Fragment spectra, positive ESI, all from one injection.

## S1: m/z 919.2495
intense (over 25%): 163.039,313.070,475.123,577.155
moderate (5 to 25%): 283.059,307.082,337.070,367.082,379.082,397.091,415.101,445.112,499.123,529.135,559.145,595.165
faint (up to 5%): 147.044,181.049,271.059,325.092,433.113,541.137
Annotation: Composition C42H47O23+; not identified further. Class: Flavonoids. Eluted at 117 s.
Annotated peaks: m/z 163.039 C9H7O3+ | m/z 307.082 C15H15O7+ | m/z 313.070 C17H13O6+ | m/z 325.092 C15H17O8+ | m/z 367.082 C20H15O7+ | m/z 379.082 C21H15O7+ | m/z 475.123 C23H23O11+ | m/z 499.123 C25H23O11+ | m/z 529.135 C26H25O12+ | m/z 541.137 C27H25O12+ | m/z 559.145 C27H27O13+ | m/z 577.155 C27H29O14+ | m/z 595.165 C27H31O15+

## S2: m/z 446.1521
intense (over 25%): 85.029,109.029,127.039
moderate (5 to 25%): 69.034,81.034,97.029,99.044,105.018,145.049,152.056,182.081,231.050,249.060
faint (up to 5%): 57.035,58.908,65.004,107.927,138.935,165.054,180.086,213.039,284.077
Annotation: Likely formula C15H24O14 ([M+NH4]+, ion C15H28NO14+). Class: Organooxygen compounds. Eluted at 137 s.
Annotated peaks: m/z 69.034 C4H5O+ | m/z 81.034 C5H5O+ | m/z 85.029 C4H5O2+ | m/z 97.029 C5H5O2+ | m/z 99.044 C5H7O2+ | m/z 105.018 C3H5O4+ | m/z 109.029 C6H5O2+ | m/z 127.039 C6H7O3+ | m/z 145.049 C6H9O4+ | m/z 152.056 C4H10NO5+ | m/z 165.054 C9H9O3+ | m/z 182.081 C9H12NO3+ | m/z 231.050 C9H11O7+ | m/z 284.077 C12H14NO7+

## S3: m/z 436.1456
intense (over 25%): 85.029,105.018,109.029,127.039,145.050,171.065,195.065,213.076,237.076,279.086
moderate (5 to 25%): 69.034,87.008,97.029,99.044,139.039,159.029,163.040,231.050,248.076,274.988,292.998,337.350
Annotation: Composition C17H26NO12+; not identified further. Class: Organooxygen compounds. Eluted at 143 s.
Annotated peaks: m/z 69.034 C4H5O+ | m/z 85.029 C4H5O2+ | m/z 87.008 C3H3O3+ | m/z 97.029 C5H5O2+ | m/z 99.044 C5H7O2+ | m/z 105.018 C3H5O4+ | m/z 109.029 C6H5O2+ | m/z 127.039 C6H7O3+ | m/z 139.039 C7H7O3+ | m/z 145.050 C6H9O4+ | m/z 159.029 C6H7O5+ | m/z 163.040 C9H7O3+ | m/z 171.065 C8H11O4+ | m/z 195.065 C10H11O4+ | m/z 213.076 C10H13O5+ | m/z 231.050 C9H11O7+ | m/z 237.076 C12H13O5+ | m/z 248.076 C9H14NO7+ | m/z 279.086 C14H15O6+

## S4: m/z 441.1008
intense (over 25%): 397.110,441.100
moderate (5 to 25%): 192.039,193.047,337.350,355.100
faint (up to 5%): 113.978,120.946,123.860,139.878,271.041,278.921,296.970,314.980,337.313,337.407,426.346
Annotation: Likely formula C17H22O12 ([M+Na]+, ion C17H22NaO12+). Class: Organooxygen compounds. Another ion of the same compound would help confirm this. Eluted at 147 s.
Annotated peaks: m/z 192.039 C8H9NaO4+• | m/z 355.100 C14H20NaO9+ (C3H2O3 lost) | m/z 397.110 C16H22NaO10+ (CO2 lost) | m/z 441.100 C17H22NaO12+ precursor

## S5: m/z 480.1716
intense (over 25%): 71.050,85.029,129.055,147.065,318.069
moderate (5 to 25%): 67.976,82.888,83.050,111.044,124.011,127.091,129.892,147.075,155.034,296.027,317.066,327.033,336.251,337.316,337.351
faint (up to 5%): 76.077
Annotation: Composition C19H30NO13+; not identified further. Class: Organooxygen compounds. Eluted at 151 s.
Annotated peaks: m/z 71.050 C4H7O+ | m/z 83.050 C5H7O+ | m/z 85.029 C4H5O2+ | m/z 111.044 C6H7O2+ | m/z 129.055 C6H9O3+ | m/z 147.065 C6H11O4+ | m/z 155.034 C7H7O4+ | m/z 317.066 C16H13O7+ | m/z 318.069 C8H16NO12+

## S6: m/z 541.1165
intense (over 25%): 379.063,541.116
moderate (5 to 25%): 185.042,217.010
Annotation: Likely formula C21H26O15 ([M+Na]+, ion C21H26NaO15+). Eluted at 168 s.
Annotated peaks: m/z 185.042 C6H10NaO5+ | m/z 379.063 C15H16NaO10+ | m/z 541.116 C21H26NaO15+ precursor

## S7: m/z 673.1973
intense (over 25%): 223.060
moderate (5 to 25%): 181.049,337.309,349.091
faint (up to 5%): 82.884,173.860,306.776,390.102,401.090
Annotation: Formula only (level 4): C29H36O18, [M+H]+. Eluted at 168 s.
Annotated peaks: m/z 181.049 C9H9O4+ | m/z 223.060 C11H11O5+ | m/z 349.091 C17H17O8+

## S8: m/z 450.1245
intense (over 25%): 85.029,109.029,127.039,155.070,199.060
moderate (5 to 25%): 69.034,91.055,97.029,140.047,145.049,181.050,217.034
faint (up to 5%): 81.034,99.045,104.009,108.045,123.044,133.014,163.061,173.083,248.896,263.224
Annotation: Composition C17H24NO13+; not identified further. Class: Tannins. Eluted at 169 s.
Annotated peaks: m/z 69.034 C4H5O+ | m/z 81.034 C5H5O+ | m/z 85.029 C4H5O2+ | m/z 91.055 C7H7+ | m/z 97.029 C5H5O2+ | m/z 109.029 C6H5O2+ | m/z 127.039 C6H7O3+ | m/z 140.047 C7H8O3+• | m/z 145.049 C6H9O4+ | m/z 155.070 C8H11O3+ | m/z 181.050 C9H9O4+ | m/z 199.060 C9H11O5+ | m/z 217.034 C8H9O7+

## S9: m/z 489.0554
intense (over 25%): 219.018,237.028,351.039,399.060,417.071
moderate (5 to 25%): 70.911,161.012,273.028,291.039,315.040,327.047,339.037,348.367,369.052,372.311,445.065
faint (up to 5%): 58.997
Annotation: No annotation. Eluted at 185 s.

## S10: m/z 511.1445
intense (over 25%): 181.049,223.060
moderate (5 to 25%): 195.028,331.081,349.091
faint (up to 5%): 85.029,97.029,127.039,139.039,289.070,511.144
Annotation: Likely formula C23H26O13 ([M+H]+, ion C23H27O13+). Eluted at 201 s.
Annotated peaks: m/z 85.029 C4H5O2+ | m/z 181.049 C9H9O4+ | m/z 223.060 C11H11O5+ | m/z 331.081 C17H15O7+ | m/z 349.091 C17H17O8+ | m/z 511.144 C23H27O13+ precursor
Candidates for C23H26O13 [M+H]+, with the chance of each: 10% COc1cc(C(=O)C(=Cc2c(O)cc(O)cc2O)OC2OC(CO)C(O)C(O)C2O)cc(OC)c1O | 90% other

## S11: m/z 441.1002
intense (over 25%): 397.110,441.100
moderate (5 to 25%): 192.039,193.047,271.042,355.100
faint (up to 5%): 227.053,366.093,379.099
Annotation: Likely formula C17H22O12 ([M+Na]+, ion C17H22NaO12+). Class: Organooxygen compounds. Eluted at 202 s.
Annotated peaks: m/z 192.039 C8H9NaO4+• | m/z 193.047 C8H10NaO4+ | m/z 227.053 C8H12NaO6+ | m/z 271.042 C9H12NaO8+ | m/z 355.100 C14H20NaO9+ (C3H2O3 lost) | m/z 397.110 C16H22NaO10+ (CO2 lost) | m/z 441.100 C17H22NaO12+ precursor
Candidates for C17H22O12 [M+Na]+, with the chance of each: 13% COc1cc(O)cc(OC)c1OC1OC(COC(=O)CC(=O)O)C(O)C(O)C1O (in silico) | 11% COc1cc(OC2OC(COC(=O)CC(=O)O)C(O)C(O)C2O)cc(OC)c1O (in silico) | 76% other

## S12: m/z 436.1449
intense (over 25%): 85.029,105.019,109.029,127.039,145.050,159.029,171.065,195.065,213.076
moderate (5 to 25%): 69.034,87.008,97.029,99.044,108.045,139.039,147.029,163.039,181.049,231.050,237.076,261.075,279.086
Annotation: Composition C17H26NO12+; not identified further. Class: Organooxygen compounds. Eluted at 202 s.
Annotated peaks: m/z 69.034 C4H5O+ | m/z 85.029 C4H5O2+ | m/z 87.008 C3H3O3+ | m/z 97.029 C5H5O2+ | m/z 99.044 C5H7O2+ | m/z 105.019 C3H5O4+ | m/z 109.029 C6H5O2+ | m/z 127.039 C6H7O3+ | m/z 139.039 C7H7O3+ | m/z 145.050 C6H9O4+ | m/z 147.029 C5H7O5+ | m/z 159.029 C6H7O5+ | m/z 163.039 C9H7O3+ | m/z 171.065 C8H11O4+ | m/z 181.049 C9H9O4+ | m/z 195.065 C10H11O4+ | m/z 213.076 C10H13O5+ | m/z 231.050 C9H11O7+ | m/z 237.076 C12H13O5+ | m/z 261.075 C14H13O5+ | m/z 279.086 C14H15O6+

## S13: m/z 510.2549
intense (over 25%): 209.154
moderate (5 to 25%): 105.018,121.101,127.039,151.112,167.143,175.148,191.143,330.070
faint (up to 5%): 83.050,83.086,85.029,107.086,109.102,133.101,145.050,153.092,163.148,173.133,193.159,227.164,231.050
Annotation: Likely formula C22H36O12 ([M+NH4]+, ion C22H40NO12+). Eluted at 207 s.
Annotated peaks: m/z 105.018 C3H5O4+ | m/z 121.101 C9H13+ | m/z 127.039 C6H7O3+ | m/z 151.112 C10H15O+ | m/z 163.148 C12H19+ | m/z 167.143 C11H19O+ | m/z 175.148 C13H19+ | m/z 191.143 C13H19O+ | m/z 209.154 C13H21O2+ | m/z 227.164 C13H23O3+

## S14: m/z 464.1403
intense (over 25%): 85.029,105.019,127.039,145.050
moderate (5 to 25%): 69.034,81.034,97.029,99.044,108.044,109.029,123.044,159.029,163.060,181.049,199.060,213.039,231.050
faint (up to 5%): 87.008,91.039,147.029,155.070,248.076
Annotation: Composition C18H26NO13+; not identified further. Class: Tannins. Eluted at 213 s.
Annotated peaks: m/z 69.034 C4H5O+ | m/z 81.034 C5H5O+ | m/z 85.029 C4H5O2+ | m/z 87.008 C3H3O3+ | m/z 91.039 C3H7O3+ | m/z 97.029 C5H5O2+ | m/z 99.044 C5H7O2+ | m/z 105.019 C3H5O4+ | m/z 109.029 C6H5O2+ | m/z 123.044 C7H7O2+ | m/z 127.039 C6H7O3+ | m/z 145.050 C6H9O4+ | m/z 147.029 C5H7O5+ | m/z 155.070 C8H11O3+ | m/z 159.029 C6H7O5+ | m/z 163.060 C6H11O5+ | m/z 181.049 C9H9O4+ | m/z 199.060 C9H11O5+ | m/z 213.039 C9H9O6+ | m/z 231.050 C9H11O7+ | m/z 248.076 C9H14NO7+

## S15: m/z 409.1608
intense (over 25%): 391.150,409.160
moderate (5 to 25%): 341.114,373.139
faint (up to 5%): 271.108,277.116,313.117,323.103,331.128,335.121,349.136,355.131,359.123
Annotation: Best formula C19H24N2O8 as [M+H]+; not identified further. Eluted at 214 s.
Annotated peaks: m/z 271.108 C15H15N2O3+ | m/z 341.114 C18H17N2O5+ (CH8O3 lost) | m/z 373.139 C19H21N2O6+ (2 H2O lost) | m/z 391.150 C19H23N2O7+ (H2O lost) | m/z 409.160 C19H25N2O8+ precursor

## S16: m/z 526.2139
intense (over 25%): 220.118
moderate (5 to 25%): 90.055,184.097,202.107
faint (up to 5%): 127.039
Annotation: Composition C21H36NO14+; not identified further. Eluted at 216 s.
Annotated peaks: m/z 90.055 C3H8NO2+ | m/z 184.097 C9H14NO3+ | m/z 202.107 C9H16NO4+ | m/z 220.118 C9H18NO5+

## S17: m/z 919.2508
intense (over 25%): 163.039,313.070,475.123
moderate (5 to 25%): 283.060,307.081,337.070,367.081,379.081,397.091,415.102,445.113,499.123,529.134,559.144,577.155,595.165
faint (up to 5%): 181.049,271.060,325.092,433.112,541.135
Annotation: Composition C42H47O23+; not identified further. Class: Flavonoids. Eluted at 221 s.
Annotated peaks: m/z 163.039 C9H7O3+ | m/z 283.060 C16H11O5+ | m/z 307.081 C15H15O7+ | m/z 313.070 C17H13O6+ | m/z 325.092 C15H17O8+ | m/z 337.070 C19H13O6+ | m/z 367.081 C20H15O7+ | m/z 379.081 C21H15O7+ | m/z 397.091 C21H17O8+ | m/z 415.102 C21H19O9+ | m/z 445.113 C22H21O10+ | m/z 475.123 C23H23O11+ | m/z 499.123 C25H23O11+ | m/z 529.134 C26H25O12+ | m/z 541.135 C27H25O12+ | m/z 559.144 C27H27O13+ | m/z 577.155 C27H29O14+ | m/z 595.165 C27H31O15+

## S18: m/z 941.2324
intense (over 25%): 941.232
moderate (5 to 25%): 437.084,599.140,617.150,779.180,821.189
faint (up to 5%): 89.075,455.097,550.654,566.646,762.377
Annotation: Likely formula C42H46O23 ([M+Na]+, ion C42H46NaO23+). Class: Flavonoids. Eluted at 221 s.
Annotated peaks: m/z 437.084 C21H18NaO9+ | m/z 779.180 C36H36NaO18+ | m/z 821.189 C38H38NaO19+ | m/z 941.232 C42H46NaO23+ precursor

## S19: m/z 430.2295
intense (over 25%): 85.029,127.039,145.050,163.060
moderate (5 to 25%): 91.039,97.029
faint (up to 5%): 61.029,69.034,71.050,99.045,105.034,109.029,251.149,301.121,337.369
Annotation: Likely formula C17H32O11 ([M+NH4]+, ion C17H36NO11+). Class: Fatty Acyls. Eluted at 223 s.
Annotated peaks: m/z 85.029 C4H5O2+ | m/z 91.039 C3H7O3+ | m/z 97.029 C5H5O2+ | m/z 127.039 C6H7O3+ | m/z 145.050 C6H9O4+ | m/z 163.060 C6H11O5+
Candidates for C17H32O11 [M+NH4]+, with the chance of each: 7% CCCCCOC1OC(CO)C(OC2OC(CO)C(O)C(O)C2O)C(O)C1O | 4% CCCC(C)OC1OC(COC2OC(CO)C(O)C(O)C2O)C(O)C(O)C1O | 3% Isopentyl gentiobioside, CC(C)CCOC1OC(COC2OC(CO)C(O)C(O)C2O)C(O)C(O)C1O | 86% other

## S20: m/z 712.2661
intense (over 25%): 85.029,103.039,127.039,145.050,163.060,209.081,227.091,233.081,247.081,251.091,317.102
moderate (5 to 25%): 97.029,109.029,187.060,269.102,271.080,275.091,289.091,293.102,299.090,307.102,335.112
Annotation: Likely formula C29H42O19 ([M+NH4]+, ion C29H46NO19+). Class: Saccharolipids. Eluted at 227 s.
Annotated peaks: m/z 85.029 C4H5O2+ | m/z 97.029 C5H5O2+ | m/z 103.039 C4H7O3+ | m/z 109.029 C6H5O2+ | m/z 127.039 C6H7O3+ | m/z 145.050 C6H9O4+ | m/z 163.060 C6H11O5+ | m/z 187.060 C8H11O5+ | m/z 209.081 C11H13O4+ | m/z 227.091 C11H15O5+ | m/z 233.081 C13H13O4+ | m/z 247.081 C10H15O7+ | m/z 251.091 C13H15O5+ | m/z 269.102 C13H17O6+ | m/z 275.091 C15H15O5+ | m/z 293.102 C15H17O6+ | m/z 307.102 C12H19O9+ | m/z 317.102 C17H17O6+ | m/z 335.112 C17H19O7+

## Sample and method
Species: Oxalis triangularis
Acquired on: Orbitrap Fusion
Material: leaf
Setting: botanical garden, adult live plants
Project: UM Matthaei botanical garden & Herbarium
Keywords: Plant peptides
